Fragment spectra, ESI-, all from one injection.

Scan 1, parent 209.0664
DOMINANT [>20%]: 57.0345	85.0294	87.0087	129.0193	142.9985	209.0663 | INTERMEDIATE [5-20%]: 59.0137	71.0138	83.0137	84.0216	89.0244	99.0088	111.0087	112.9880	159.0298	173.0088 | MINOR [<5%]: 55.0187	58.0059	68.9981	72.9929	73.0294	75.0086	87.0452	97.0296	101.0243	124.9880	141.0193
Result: C7H13O7-; most likely C7H14O7 as [M-H]-. No structure assigned. Energy setting: 27.5.
Possible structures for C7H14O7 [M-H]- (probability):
2,4,5,6-tetrahydroxy-3-methoxyhexanoic acid, COC(C(O)C(=O)O)C(O)C(O)CO (in silico), p=12%
COC(CO)C(O)C(O)C(O)C(=O)O (in silico), p=3%
not listed, p=85%
Annotated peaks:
m/z 209.0663 C7H13O7- precursor
m/z 159.0298 C6H7O5-
m/z 142.9985 C5H3O5-
m/z 141.0193 C6H5O4-
m/z 129.0193 C5H5O4-
m/z 112.9880 C4HO4-
m/z 111.0087 C5H3O3-
m/z 101.0243 C4H5O3-
m/z 99.0088 C4H3O3-
m/z 89.0244 C3H5O3-
m/z 87.0087 C3H3O3-
m/z 85.0294 C4H5O2-
m/z 83.0137 C4H3O2-
m/z 73.0294 C3H5O2-
m/z 71.0138 C3H3O2-
m/z 59.0137 C2H3O2-
m/z 57.0345 C3H5O-
m/z 55.0187 C3H3O-

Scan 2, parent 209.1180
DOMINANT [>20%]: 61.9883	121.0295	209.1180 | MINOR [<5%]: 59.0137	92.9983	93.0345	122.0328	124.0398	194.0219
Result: Composition C12H17O3-; not identified further. Energy setting: 27.5.
Annotated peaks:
m/z 209.1180 C12H17O3- precursor
m/z 121.0295 C7H5O2-

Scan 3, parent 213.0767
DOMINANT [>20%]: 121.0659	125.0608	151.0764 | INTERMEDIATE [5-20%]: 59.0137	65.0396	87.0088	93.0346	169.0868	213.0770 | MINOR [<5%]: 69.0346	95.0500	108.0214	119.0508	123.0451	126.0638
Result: C10H13O5-; most likely C10H14O5 as [M-H]-. No structure assigned. Energy setting: 27.5.
Possible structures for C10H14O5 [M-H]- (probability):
O=C1CC2C(CC(O)C2C2OCCO2)O1, p=15%
O=C(O)C1=COC(O)C2C(CO)CCC12 (in silico), p=11%
CC1C(O)CC2C(C(=O)O)=COC(O)C21, p=8%
C=CC1OC(CC(=O)O)CC2(CO2)C1O, p=3%
not listed, p=63%
Annotated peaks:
m/z 213.0770 C10H13O5- precursor
m/z 169.0868 C9H13O3-
m/z 151.0764 C9H11O2-
m/z 125.0608 C7H9O2-
m/z 121.0659 C8H9O-
m/z 93.0346 C6H5O-
m/z 87.0088 C3H3O3-
m/z 69.0346 C4H5O-
m/z 65.0396 C5H5-
m/z 59.0137 C2H3O2-

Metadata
Source given for the study: Forsythia viridissima
Mass spectrometer: Q Exactive
Title: Reference metabolome of Forsythia viridissima, several tissues, redundant spectra removed
